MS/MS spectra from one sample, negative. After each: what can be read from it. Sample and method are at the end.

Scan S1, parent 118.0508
peaks = [(59.0135,561,"C2H3O2- (loss of C2H5NO)"),(74.0244,999,"C2H4NO2- (loss of C2H4O)"),(82.0469,58),(118.0506,117,"C4H8NO3- (precursor)")]
Composition C4H8NO3-; not identified further. (p = 0.99). Retention 6.2 min. Energy setting: 35.

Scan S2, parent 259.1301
peaks = [(59.0135,354,"C2H3O2-"),(69.0092,208,"C2HN2O- (loss of C9H18O4)"),(73.9425,227),(102.0554,386,"C4H8NO2- (loss of C7H11NO3)"),(108.9016,392),(128.0348,651,"C5H6NO3- (loss of C6H13NO2)"),(129.1028,219,"C6H13N2O- (loss of C5H6O4)"),(130.0867,999,"C6H12NO2- (loss of C5H7NO3)"),(224.9491,266),(240.7547,254),(241.1191,276,"C11H17N2O4- (loss of H2O)"),(244.0988,208),(259.1304,226,"C11H19N2O5- (precursor)")]
Likely formula C11H20N2O5 ([M-H]-, ion C11H19N2O5-). Class: Carboxylic acids and derivatives. (p = 0.97). Retention 5.9 min. Energy setting: 35.
Possible structures for C11H20N2O5 [M-H]- (probability): 30% gamma-Glu-Ile, CCC(C)C(NC(=O)CCC(N)C(=O)O)C(=O)O | 8% gamma-Glutamylleucine, CC(C)CC(NC(=O)CCC(N)C(=O)O)C(=O)O | 7% Glu-Leu, CC(C)CC(NC(=O)C(N)CCC(=O)O)C(=O)O | 55% none of these

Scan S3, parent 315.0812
peaks = [(59.0134,21),(78.9585,74),(96.9692,266),(100.0398,50,"C4H6NO2-"),(102.0557,365,"C4H8NO2-"),(128.0349,358,"C5H6NO3- (loss of C5H10NNaO5)"),(146.0454,999,"C5H8NO4- (loss of C5H8NNaO4)"),(168.0275,335,"C5H7NNaO4- (loss of C5H9NO4)"),(168.9902,21),(255.2326,199),(315.0779,22,"C10H16N2NaO8- (precursor)")]
Composition C10H16N2NaO8-; not identified further. Class: Carboxylic acids and derivatives. Another ion of the same compound would help confirm this. (p = 0.97). Retention 6.1 min. Energy setting: 35.

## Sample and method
Sample origin: Vibrio cholerae
Instrument: Thermo Fusion Orbitrap
Study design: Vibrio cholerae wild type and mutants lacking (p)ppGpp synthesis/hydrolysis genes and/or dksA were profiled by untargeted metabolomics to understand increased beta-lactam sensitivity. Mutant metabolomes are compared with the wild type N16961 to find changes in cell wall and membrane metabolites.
Run details: method: hilic neg; strain: N16961 background; material: bacterial cells
Project: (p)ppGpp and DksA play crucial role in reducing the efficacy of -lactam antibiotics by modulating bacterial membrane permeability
